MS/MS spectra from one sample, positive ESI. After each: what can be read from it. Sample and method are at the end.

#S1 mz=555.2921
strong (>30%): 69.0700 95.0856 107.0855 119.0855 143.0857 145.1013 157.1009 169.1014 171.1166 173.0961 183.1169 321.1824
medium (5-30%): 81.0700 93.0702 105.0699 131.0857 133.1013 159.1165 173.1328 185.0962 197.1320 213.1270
Ion C30H44NaO8+, likely [M+Na]+ of C30H44O8; structure open. Class: Prenol lipids. Retention 5.7 min.

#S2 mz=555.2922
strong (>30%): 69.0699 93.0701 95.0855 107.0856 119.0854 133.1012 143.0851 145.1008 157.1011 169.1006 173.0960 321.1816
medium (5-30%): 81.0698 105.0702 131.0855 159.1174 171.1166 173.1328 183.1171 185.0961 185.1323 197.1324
Ion C30H44NaO8+, likely [M+Na]+ of C30H44O8; structure open. Retention 5.8 min.

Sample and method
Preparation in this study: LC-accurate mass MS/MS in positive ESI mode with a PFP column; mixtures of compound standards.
Run type: standard
Method: positive ESI, PFP column
Material: mixture of reference compounds (metabolites and exposome chemicals)
Project: 2022 CASMI Contest - Raw Data
